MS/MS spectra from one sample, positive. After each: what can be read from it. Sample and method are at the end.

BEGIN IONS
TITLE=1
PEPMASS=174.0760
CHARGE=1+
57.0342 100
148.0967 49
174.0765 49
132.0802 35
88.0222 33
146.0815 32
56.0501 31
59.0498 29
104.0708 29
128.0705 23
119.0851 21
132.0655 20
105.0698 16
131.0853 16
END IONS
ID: Composition C7H12NO4+; not identified further. tR 0.2 min.
Candidates for C7H11NO4 [M+H]+, with the chance of each: 2-(2-oxobutanoylamino)propanoic acid, CCC(=O)C(=O)NC(C)C(=O)O (12%); other (88%)
Fragment ions: 174.0765 = precursor; 146.0815 = C6H12NO3+; 132.0655 = C5H10NO3+; 128.0705 = C6H10NO2+; 104.0708 = C4H10NO2+; 59.0498 = C3H7O+; 57.0342 = C3H5O+; 56.0501 = C3H6N+

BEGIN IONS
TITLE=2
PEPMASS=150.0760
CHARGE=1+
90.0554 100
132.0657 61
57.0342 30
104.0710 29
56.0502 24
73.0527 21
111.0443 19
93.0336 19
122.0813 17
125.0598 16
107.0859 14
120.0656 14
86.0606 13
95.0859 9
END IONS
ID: Composition C5H12NO4+; not identified further. tR 0.2 min.
Fragment ions: 132.0657 = C5H10NO3+; 122.0813 = C4H12NO3+; 120.0656 = C4H10NO3+; 104.0710 = C4H10NO2+; 90.0554 = C3H8NO2+; 86.0606 = C4H8NO+; 57.0342 = C3H5O+; 56.0502 = C3H6N+

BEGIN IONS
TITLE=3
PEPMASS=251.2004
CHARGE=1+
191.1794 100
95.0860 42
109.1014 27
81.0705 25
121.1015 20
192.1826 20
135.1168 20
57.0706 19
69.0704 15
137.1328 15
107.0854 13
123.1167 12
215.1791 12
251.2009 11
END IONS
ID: C16H27O2+; most likely C16H26O2 as [M+H]+. No structure assigned. tR 0.2 min.
Candidates for C16H26O2 [M+H]+, with the chance of each: Sclareolide, CC1(C)CCCC2(C)C1CCC1(C)OC(=O)CC12 (38%); CC1CCC2C(C)(C)CCCC23CC(=O)OC13C (4%); CC1CC2C(C)(C)CCCC2(C)C2CC(=O)OC12 (4%); CC1CCCC2(C)C1CCC(C)C21CCC(=O)O1 (3%); other (51%)
Fragment ions: 251.2009 = precursor; 215.1791 = C16H23+; 191.1794 = C14H23+; 137.1328 = C10H17+; 135.1168 = C10H15+; 123.1167 = C9H15+; 121.1015 = C9H13+; 109.1014 = C8H13+; 107.0854 = C8H11+; 95.0860 = C7H11+; 81.0705 = C6H9+; 69.0704 = C5H9+; 57.0706 = C4H9+

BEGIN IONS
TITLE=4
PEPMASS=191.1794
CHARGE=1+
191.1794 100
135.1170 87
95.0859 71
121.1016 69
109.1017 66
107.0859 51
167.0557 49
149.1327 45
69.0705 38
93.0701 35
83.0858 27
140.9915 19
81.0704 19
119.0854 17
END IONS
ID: Composition C14H23+; not identified further. tR 0.2 min.
Fragment ions: 191.1794 = precursor; 149.1327 = C11H17+; 135.1170 = C10H15+; 121.1016 = C9H13+; 119.0854 = C9H11+; 109.1017 = C8H13+; 107.0859 = C8H11+; 95.0859 = C7H11+; 93.0701 = C7H9+; 83.0858 = C6H11+; 81.0704 = C6H9+; 69.0705 = C5H9+

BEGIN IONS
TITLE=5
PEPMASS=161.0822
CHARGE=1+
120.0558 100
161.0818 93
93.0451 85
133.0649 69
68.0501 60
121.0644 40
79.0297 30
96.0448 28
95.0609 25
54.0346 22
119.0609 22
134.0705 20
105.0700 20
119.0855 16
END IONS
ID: Composition C8H9N4+; not identified further. tR 0.2 min.
Fragment ions: 161.0818 = precursor; 121.0644 = C6H7N3+•; 120.0558 = C6H6N3+; 119.0609 = C7H7N2+; 95.0609 = C5H7N2+; 93.0451 = C5H5N2+; 79.0297 = C4H3N2+; 68.0501 = C4H6N+; 54.0346 = C3H4N+

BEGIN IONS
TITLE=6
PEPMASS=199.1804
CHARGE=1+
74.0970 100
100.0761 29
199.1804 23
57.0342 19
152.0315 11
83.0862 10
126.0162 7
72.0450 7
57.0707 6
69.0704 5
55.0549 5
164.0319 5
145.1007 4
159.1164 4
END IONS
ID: C11H23N2O+; most likely C11H22N2O as [M+H]+. No structure assigned. Likely class: Organic carbonic acids and derivatives. tR 0.3 min.
Candidates for C11H22N2O [M+H]+, with the chance of each: 3-cyclohexyl-1,1-diethylurea, CCN(CC)C(=O)NC1CCCCC1 (20%); other (80%)
Fragment ions: 199.1804 = precursor; 100.0761 = C5H10NO+; 83.0862 = C6H11+; 74.0970 = C4H12N+; 72.0450 = C3H6NO+; 69.0704 = C5H9+; 57.0707 = C4H9+; 57.0342 = C3H5O+; 55.0549 = C4H7+

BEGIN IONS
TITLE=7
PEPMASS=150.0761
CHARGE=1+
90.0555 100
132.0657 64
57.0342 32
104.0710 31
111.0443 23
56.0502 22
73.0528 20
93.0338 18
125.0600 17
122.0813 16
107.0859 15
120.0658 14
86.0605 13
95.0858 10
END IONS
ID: Composition C5H12NO4+; not identified further. tR 0.3 min.
Fragment ions: 132.0657 = C5H10NO3+; 122.0813 = C4H12NO3+; 120.0658 = C4H10NO3+; 104.0710 = C4H10NO2+; 90.0555 = C3H8NO2+; 86.0605 = C4H8NO+; 57.0342 = C3H5O+; 56.0502 = C3H6N+

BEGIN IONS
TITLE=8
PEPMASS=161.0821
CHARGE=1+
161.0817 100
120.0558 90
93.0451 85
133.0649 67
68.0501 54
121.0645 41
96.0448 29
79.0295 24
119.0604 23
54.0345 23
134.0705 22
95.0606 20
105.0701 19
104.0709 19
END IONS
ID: Composition C8H9N4+; not identified further. tR 0.3 min.
Fragment ions: 161.0817 = precursor; 121.0645 = C6H7N3+•; 120.0558 = C6H6N3+; 119.0604 = C7H7N2+; 95.0606 = C5H7N2+; 93.0451 = C5H5N2+; 79.0295 = C4H3N2+; 68.0501 = C4H6N+; 54.0345 = C3H4N+

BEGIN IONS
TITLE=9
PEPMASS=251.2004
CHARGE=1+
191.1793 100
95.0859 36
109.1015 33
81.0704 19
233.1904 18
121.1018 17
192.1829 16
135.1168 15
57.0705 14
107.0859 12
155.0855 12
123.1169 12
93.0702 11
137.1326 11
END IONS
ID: C16H27O2+; most likely C16H26O2 as [M+H]+. No structure assigned. tR 0.3 min.
Candidates for C16H26O2 [M+H]+, with the chance of each: Sclareolide, CC1(C)CCCC2(C)C1CCC1(C)OC(=O)CC12 (37%); CC1CCC2C(C)(C)CCCC23CC(=O)OC13C (4%); CC1CC2C(C)(C)CCCC2(C)C2CC(=O)OC12 (4%); CC1CCCC2(C)C1CCC(C)C21CCC(=O)O1 (3%); other (52%)
Fragment ions: 233.1904 = C16H25O+; 191.1793 = C14H23+; 137.1326 = C10H17+; 135.1168 = C10H15+; 123.1169 = C9H15+; 121.1018 = C9H13+; 109.1015 = C8H13+; 107.0859 = C8H11+; 95.0859 = C7H11+; 93.0702 = C7H9+; 81.0704 = C6H9+; 57.0705 = C4H9+

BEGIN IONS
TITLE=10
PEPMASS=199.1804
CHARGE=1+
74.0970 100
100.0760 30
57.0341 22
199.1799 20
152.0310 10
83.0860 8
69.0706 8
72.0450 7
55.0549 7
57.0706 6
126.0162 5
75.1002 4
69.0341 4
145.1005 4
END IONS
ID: C11H23N2O+; most likely C11H22N2O as [M+H]+. No structure assigned. Likely class: Organic carbonic acids and derivatives. tR 0.3 min.
Candidates for C11H22N2O [M+H]+, with the chance of each: 3-cyclohexyl-1,1-diethylurea, CCN(CC)C(=O)NC1CCCCC1 (20%); other (80%)
Fragment ions: 199.1799 = precursor; 100.0760 = C5H10NO+; 83.0860 = C6H11+; 74.0970 = C4H12N+; 72.0450 = C3H6NO+; 69.0706 = C5H9+; 69.0341 = C4H5O+; 57.0706 = C4H9+; 57.0341 = C3H5O+; 55.0549 = C4H7+

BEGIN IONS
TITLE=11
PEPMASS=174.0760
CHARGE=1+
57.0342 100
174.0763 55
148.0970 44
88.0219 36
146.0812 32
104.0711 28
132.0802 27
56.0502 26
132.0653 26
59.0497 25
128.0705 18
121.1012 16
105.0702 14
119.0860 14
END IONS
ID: Composition C7H12NO4+; not identified further. tR 0.4 min.
Candidates for C7H11NO4 [M+H]+, with the chance of each: 2-(2-oxobutanoylamino)propanoic acid, CCC(=O)C(=O)NC(C)C(=O)O (12%); other (88%)
Fragment ions: 174.0763 = precursor; 146.0812 = C6H12NO3+; 132.0653 = C5H10NO3+; 128.0705 = C6H10NO2+; 104.0711 = C4H10NO2+; 59.0497 = C3H7O+; 57.0342 = C3H5O+; 56.0502 = C3H6N+

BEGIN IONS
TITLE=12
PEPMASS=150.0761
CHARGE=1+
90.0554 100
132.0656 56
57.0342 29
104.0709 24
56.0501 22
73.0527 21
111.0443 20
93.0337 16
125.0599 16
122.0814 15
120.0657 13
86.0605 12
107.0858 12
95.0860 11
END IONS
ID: Composition C5H12NO4+; not identified further. tR 0.4 min.
Fragment ions: 132.0656 = C5H10NO3+; 122.0814 = C4H12NO3+; 120.0657 = C4H10NO3+; 104.0709 = C4H10NO2+; 90.0554 = C3H8NO2+; 86.0605 = C4H8NO+; 57.0342 = C3H5O+; 56.0501 = C3H6N+

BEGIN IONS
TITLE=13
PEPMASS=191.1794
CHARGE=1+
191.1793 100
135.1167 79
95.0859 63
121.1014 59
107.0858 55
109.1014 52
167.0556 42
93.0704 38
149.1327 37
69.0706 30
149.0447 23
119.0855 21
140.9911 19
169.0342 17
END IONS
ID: Composition C14H23+; not identified further. tR 0.4 min.
Fragment ions: 191.1793 = precursor; 149.1327 = C11H17+; 135.1167 = C10H15+; 121.1014 = C9H13+; 119.0855 = C9H11+; 109.1014 = C8H13+; 107.0858 = C8H11+; 95.0859 = C7H11+; 93.0704 = C7H9+; 69.0706 = C5H9+

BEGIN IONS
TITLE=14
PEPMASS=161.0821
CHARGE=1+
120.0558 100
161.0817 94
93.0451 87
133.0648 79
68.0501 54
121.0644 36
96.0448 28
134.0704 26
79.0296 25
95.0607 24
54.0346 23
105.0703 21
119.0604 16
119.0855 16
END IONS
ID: Composition C8H9N4+; not identified further. tR 0.4 min.
Fragment ions: 161.0817 = precursor; 121.0644 = C6H7N3+•; 120.0558 = C6H6N3+; 119.0604 = C7H7N2+; 95.0607 = C5H7N2+; 93.0451 = C5H5N2+; 79.0296 = C4H3N2+; 68.0501 = C4H6N+; 54.0346 = C3H4N+

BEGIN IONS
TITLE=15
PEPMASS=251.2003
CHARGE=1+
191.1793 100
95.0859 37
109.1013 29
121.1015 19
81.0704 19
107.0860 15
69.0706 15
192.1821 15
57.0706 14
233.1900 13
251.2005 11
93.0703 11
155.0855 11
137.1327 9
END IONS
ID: C16H27O2+; most likely C16H26O2 as [M+H]+. No structure assigned. tR 0.4 min.
Candidates for C16H26O2 [M+H]+, with the chance of each: Sclareolide, CC1(C)CCCC2(C)C1CCC1(C)OC(=O)CC12 (38%); CC1CCC2C(C)(C)CCCC23CC(=O)OC13C (4%); CC1CC2C(C)(C)CCCC2(C)C2CC(=O)OC12 (4%); CC1CCCC2(C)C1CCC(C)C21CCC(=O)O1 (3%); other (51%)
Fragment ions: 251.2005 = precursor; 233.1900 = C16H25O+; 191.1793 = C14H23+; 137.1327 = C10H17+; 121.1015 = C9H13+; 109.1013 = C8H13+; 107.0860 = C8H11+; 95.0859 = C7H11+; 93.0703 = C7H9+; 81.0704 = C6H9+; 69.0706 = C5H9+; 57.0706 = C4H9+

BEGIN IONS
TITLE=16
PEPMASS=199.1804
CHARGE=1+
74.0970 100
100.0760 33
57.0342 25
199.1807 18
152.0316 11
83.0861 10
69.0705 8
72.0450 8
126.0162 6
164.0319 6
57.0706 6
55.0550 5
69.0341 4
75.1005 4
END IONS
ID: C11H23N2O+; most likely C11H22N2O as [M+H]+. No structure assigned. Likely class: Organic carbonic acids and derivatives. tR 0.4 min.
Candidates for C11H22N2O [M+H]+, with the chance of each: 3-cyclohexyl-1,1-diethylurea, CCN(CC)C(=O)NC1CCCCC1 (20%); other (80%)
Fragment ions: 199.1807 = precursor; 100.0760 = C5H10NO+; 83.0861 = C6H11+; 74.0970 = C4H12N+; 72.0450 = C3H6NO+; 69.0705 = C5H9+; 69.0341 = C4H5O+; 57.0706 = C4H9+; 57.0342 = C3H5O+; 55.0550 = C4H7+

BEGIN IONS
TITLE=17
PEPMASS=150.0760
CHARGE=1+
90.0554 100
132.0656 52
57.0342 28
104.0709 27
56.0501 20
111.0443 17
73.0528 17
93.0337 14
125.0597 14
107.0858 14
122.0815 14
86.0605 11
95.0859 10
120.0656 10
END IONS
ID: Composition C5H12NO4+; not identified further. tR 0.5 min.
Fragment ions: 132.0656 = C5H10NO3+; 122.0815 = C4H12NO3+; 120.0656 = C4H10NO3+; 104.0709 = C4H10NO2+; 90.0554 = C3H8NO2+; 86.0605 = C4H8NO+; 57.0342 = C3H5O+; 56.0501 = C3H6N+

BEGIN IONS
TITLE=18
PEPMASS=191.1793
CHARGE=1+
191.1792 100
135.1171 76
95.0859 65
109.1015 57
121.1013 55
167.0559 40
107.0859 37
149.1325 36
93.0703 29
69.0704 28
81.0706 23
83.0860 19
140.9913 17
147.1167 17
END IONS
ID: Composition C14H23+; not identified further. tR 0.5 min.
Fragment ions: 191.1792 = precursor; 149.1325 = C11H17+; 147.1167 = C11H15+; 135.1171 = C10H15+; 121.1013 = C9H13+; 109.1015 = C8H13+; 107.0859 = C8H11+; 95.0859 = C7H11+; 93.0703 = C7H9+; 83.0860 = C6H11+; 81.0706 = C6H9+; 69.0704 = C5H9+

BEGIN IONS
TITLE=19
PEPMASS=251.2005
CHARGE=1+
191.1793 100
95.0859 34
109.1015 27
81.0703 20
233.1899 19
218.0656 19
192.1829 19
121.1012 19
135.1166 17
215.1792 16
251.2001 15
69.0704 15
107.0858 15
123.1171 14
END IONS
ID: C16H27O2+; most likely C16H26O2 as [M+H]+. No structure assigned. tR 0.6 min.
Candidates for C16H26O2 [M+H]+, with the chance of each: Sclareolide, CC1(C)CCCC2(C)C1CCC1(C)OC(=O)CC12 (38%); CC1CCC2C(C)(C)CCCC23CC(=O)OC13C (4%); CC1CC2C(C)(C)CCCC2(C)C2CC(=O)OC12 (4%); CC1CCCC2(C)C1CCC(C)C21CCC(=O)O1 (3%); other (51%)
Fragment ions: 251.2001 = precursor; 233.1899 = C16H25O+; 215.1792 = C16H23+; 191.1793 = C14H23+; 135.1166 = C10H15+; 123.1171 = C9H15+; 121.1012 = C9H13+; 109.1015 = C8H13+; 107.0858 = C8H11+; 95.0859 = C7H11+; 81.0703 = C6H9+; 69.0704 = C5H9+

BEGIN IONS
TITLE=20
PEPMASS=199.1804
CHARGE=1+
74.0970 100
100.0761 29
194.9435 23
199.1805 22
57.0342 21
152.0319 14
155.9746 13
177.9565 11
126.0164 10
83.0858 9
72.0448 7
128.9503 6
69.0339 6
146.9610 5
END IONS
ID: C11H23N2O+; most likely C11H22N2O as [M+H]+. No structure assigned. Likely class: Organic carbonic acids and derivatives. tR 0.6 min.
Candidates for C11H22N2O [M+H]+, with the chance of each: 3-cyclohexyl-1,1-diethylurea, CCN(CC)C(=O)NC1CCCCC1 (45%); other (55%)
Fragment ions: 199.1805 = precursor; 100.0761 = C5H10NO+; 83.0858 = C6H11+; 74.0970 = C4H12N+; 72.0448 = C3H6NO+; 69.0339 = C4H5O+; 57.0342 = C3H5O+

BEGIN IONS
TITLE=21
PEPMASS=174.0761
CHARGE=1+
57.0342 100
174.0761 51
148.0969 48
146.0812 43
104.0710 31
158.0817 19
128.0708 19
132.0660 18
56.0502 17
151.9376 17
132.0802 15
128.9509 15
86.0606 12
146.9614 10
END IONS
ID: Composition C7H12NO4+; not identified further. tR 0.6 min.
Fragment ions: 174.0761 = precursor; 146.0812 = C6H12NO3+; 132.0660 = C5H10NO3+; 128.0708 = C6H10NO2+; 104.0710 = C4H10NO2+; 86.0606 = C4H8NO+; 57.0342 = C3H5O+; 56.0502 = C3H6N+

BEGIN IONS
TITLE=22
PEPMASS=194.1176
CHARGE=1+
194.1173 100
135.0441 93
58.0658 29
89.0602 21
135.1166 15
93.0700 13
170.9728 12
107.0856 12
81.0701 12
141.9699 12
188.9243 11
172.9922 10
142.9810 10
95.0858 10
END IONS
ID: Composition C11H16NO2+; not identified further. tR 0.6 min.
Fragment ions: 194.1173 = precursor; 135.1166 = C10H15+; 135.0441 = C8H7O2+; 107.0856 = C8H11+; 95.0858 = C7H11+; 93.0700 = C7H9+; 81.0701 = C6H9+; 58.0658 = C3H8N+

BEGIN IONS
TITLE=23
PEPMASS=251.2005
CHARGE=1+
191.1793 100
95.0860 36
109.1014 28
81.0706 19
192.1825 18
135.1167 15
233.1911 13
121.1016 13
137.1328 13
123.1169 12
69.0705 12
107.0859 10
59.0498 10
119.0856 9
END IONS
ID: C16H27O2+; most likely C16H26O2 as [M+H]+. No structure assigned. tR 0.7 min.
Candidates for C16H26O2 [M+H]+, with the chance of each: Sclareolide, CC1(C)CCCC2(C)C1CCC1(C)OC(=O)CC12 (38%); CC1CCC2C(C)(C)CCCC23CC(=O)OC13C (4%); CC1CC2C(C)(C)CCCC2(C)C2CC(=O)OC12 (4%); CC1CCCC2(C)C1CCC(C)C21CCC(=O)O1 (3%); other (51%)
Fragment ions: 233.1911 = C16H25O+; 191.1793 = C14H23+; 137.1328 = C10H17+; 135.1167 = C10H15+; 123.1169 = C9H15+; 121.1016 = C9H13+; 119.0856 = C9H11+; 109.1014 = C8H13+; 107.0859 = C8H11+; 95.0860 = C7H11+; 81.0706 = C6H9+; 69.0705 = C5H9+; 59.0498 = C3H7O+

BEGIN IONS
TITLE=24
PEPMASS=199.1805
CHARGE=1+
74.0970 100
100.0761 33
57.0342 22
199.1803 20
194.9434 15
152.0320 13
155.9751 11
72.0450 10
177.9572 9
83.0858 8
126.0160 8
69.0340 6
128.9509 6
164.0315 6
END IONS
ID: C11H23N2O+; most likely C11H22N2O as [M+H]+. No structure assigned. tR 0.7 min.
Candidates for C11H22N2O [M+H]+, with the chance of each: 3-cyclohexyl-1,1-diethylurea, CCN(CC)C(=O)NC1CCCCC1 (45%); other (55%)
Fragment ions: 199.1803 = precursor; 100.0761 = C5H10NO+; 83.0858 = C6H11+; 74.0970 = C4H12N+; 72.0450 = C3H6NO+; 69.0340 = C4H5O+; 57.0342 = C3H5O+

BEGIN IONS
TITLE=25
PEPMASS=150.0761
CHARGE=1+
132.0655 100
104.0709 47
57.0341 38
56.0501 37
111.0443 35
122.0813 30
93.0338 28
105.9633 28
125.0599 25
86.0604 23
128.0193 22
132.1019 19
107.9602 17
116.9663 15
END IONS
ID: C5H12NO4+; most likely C5H11NO4 as [M+H]+. No structure assigned. tR 0.7 min.
Fragment ions: 132.0655 = C5H10NO3+; 122.0813 = C4H12NO3+; 104.0709 = C4H10NO2+; 86.0604 = C4H8NO+; 57.0341 = C3H5O+; 56.0501 = C3H6N+

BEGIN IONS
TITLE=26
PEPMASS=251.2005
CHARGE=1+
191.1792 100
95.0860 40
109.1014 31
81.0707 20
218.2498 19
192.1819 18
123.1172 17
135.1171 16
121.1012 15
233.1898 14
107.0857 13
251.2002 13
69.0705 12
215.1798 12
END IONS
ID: C16H27O2+; most likely C16H26O2 as [M+H]+. No structure assigned. tR 0.8 min.
Candidates for C16H26O2 [M+H]+, with the chance of each: Sclareolide, CC1(C)CCCC2(C)C1CCC1(C)OC(=O)CC12 (38%); CC1CCC2C(C)(C)CCCC23CC(=O)OC13C (4%); CC1CC2C(C)(C)CCCC2(C)C2CC(=O)OC12 (4%); CC1CCCC2(C)C1CCC(C)C21CCC(=O)O1 (3%); other (51%)
Fragment ions: 251.2002 = precursor; 233.1898 = C16H25O+; 215.1798 = C16H23+; 191.1792 = C14H23+; 135.1171 = C10H15+; 123.1172 = C9H15+; 121.1012 = C9H13+; 109.1014 = C8H13+; 107.0857 = C8H11+; 95.0860 = C7H11+; 81.0707 = C6H9+; 69.0705 = C5H9+

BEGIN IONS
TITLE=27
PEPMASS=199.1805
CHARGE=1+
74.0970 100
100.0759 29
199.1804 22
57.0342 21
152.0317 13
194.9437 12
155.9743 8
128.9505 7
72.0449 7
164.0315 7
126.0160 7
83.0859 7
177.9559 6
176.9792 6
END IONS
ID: C11H23N2O+; most likely C11H22N2O as [M+H]+. No structure assigned. tR 0.8 min.
Candidates for C11H22N2O [M+H]+, with the chance of each: 3-cyclohexyl-1,1-diethylurea, CCN(CC)C(=O)NC1CCCCC1 (45%); other (55%)
Fragment ions: 199.1804 = precursor; 100.0759 = C5H10NO+; 83.0859 = C6H11+; 74.0970 = C4H12N+; 72.0449 = C3H6NO+; 57.0342 = C3H5O+

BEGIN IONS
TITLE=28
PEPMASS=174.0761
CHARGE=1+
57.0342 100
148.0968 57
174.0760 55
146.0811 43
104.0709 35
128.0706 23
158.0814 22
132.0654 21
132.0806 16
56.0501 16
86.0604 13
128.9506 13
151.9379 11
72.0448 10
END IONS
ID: Composition C7H12NO4+; not identified further. tR 0.8 min.
Fragment ions: 174.0760 = precursor; 146.0811 = C6H12NO3+; 132.0654 = C5H10NO3+; 128.0706 = C6H10NO2+; 104.0709 = C4H10NO2+; 86.0604 = C4H8NO+; 72.0448 = C3H6NO+; 57.0342 = C3H5O+; 56.0501 = C3H6N+

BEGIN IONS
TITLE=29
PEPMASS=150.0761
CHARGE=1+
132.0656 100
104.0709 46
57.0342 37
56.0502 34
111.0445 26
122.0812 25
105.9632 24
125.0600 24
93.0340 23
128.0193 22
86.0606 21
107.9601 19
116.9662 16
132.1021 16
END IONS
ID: C5H12NO4+; most likely C5H11NO4 as [M+H]+. No structure assigned. tR 0.8 min.
Fragment ions: 132.0656 = C5H10NO3+; 122.0812 = C4H12NO3+; 104.0709 = C4H10NO2+; 86.0606 = C4H8NO+; 57.0342 = C3H5O+; 56.0502 = C3H6N+

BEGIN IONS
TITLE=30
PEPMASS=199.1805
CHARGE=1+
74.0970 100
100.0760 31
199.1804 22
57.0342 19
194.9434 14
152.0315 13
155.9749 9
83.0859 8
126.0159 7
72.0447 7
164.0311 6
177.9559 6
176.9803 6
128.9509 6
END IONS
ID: C11H23N2O+; most likely C11H22N2O as [M+H]+. No structure assigned. Likely class: Organic carbonic acids and derivatives. tR 0.9 min.
Candidates for C11H22N2O [M+H]+, with the chance of each: 3-cyclohexyl-1,1-diethylurea, CCN(CC)C(=O)NC1CCCCC1 (45%); other (55%)
Fragment ions: 199.1804 = precursor; 100.0760 = C5H10NO+; 83.0859 = C6H11+; 74.0970 = C4H12N+; 72.0447 = C3H6NO+; 57.0342 = C3H5O+

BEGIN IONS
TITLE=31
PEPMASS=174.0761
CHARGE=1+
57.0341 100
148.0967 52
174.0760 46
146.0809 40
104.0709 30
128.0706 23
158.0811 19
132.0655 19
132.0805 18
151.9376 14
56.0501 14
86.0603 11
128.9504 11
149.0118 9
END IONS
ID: Composition C7H12NO4+; not identified further. tR 0.9 min.
Fragment ions: 174.0760 = precursor; 146.0809 = C6H12NO3+; 132.0655 = C5H10NO3+; 128.0706 = C6H10NO2+; 104.0709 = C4H10NO2+; 86.0603 = C4H8NO+; 57.0341 = C3H5O+; 56.0501 = C3H6N+

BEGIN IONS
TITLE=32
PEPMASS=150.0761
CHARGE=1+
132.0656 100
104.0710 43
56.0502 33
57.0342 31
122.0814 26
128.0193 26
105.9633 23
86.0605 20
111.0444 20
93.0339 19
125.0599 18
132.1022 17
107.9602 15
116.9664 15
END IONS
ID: C5H12NO4+; most likely C5H11NO4 as [M+H]+. No structure assigned. tR 0.9 min.
Fragment ions: 132.0656 = C5H10NO3+; 122.0814 = C4H12NO3+; 104.0710 = C4H10NO2+; 86.0605 = C4H8NO+; 57.0342 = C3H5O+; 56.0502 = C3H6N+

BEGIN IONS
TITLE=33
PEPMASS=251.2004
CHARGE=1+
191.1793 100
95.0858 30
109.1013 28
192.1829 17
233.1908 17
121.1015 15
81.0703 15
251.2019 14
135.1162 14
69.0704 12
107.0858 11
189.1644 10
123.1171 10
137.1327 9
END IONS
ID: C16H27O2+; most likely C16H26O2 as [M+H]+. No structure assigned. tR 1.0 min.
Candidates for C16H26O2 [M+H]+, with the chance of each: Sclareolide, CC1(C)CCCC2(C)C1CCC1(C)OC(=O)CC12 (38%); CC1CCC2C(C)(C)CCCC23CC(=O)OC13C (4%); CC1CC2C(C)(C)CCCC2(C)C2CC(=O)OC12 (4%); CC1CCCC2(C)C1CCC(C)C21CCC(=O)O1 (3%); other (51%)
Fragment ions: 251.2019 = precursor; 233.1908 = C16H25O+; 191.1793 = C14H23+; 189.1644 = C14H21+; 137.1327 = C10H17+; 135.1162 = C10H15+; 123.1171 = C9H15+; 121.1015 = C9H13+; 109.1013 = C8H13+; 107.0858 = C8H11+; 95.0858 = C7H11+; 81.0703 = C6H9+; 69.0704 = C5H9+

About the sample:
Source given for the study: environmental samples
Acquired on: Q Exactive HF
Preparation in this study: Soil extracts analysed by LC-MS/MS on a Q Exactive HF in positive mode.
Setting: forest
Material: forest soil
Method: positive mode LC-MS/MS, Q Exactive HF
Data set: Tuebingen Forest Soil Meta-Metabolome
MassIVE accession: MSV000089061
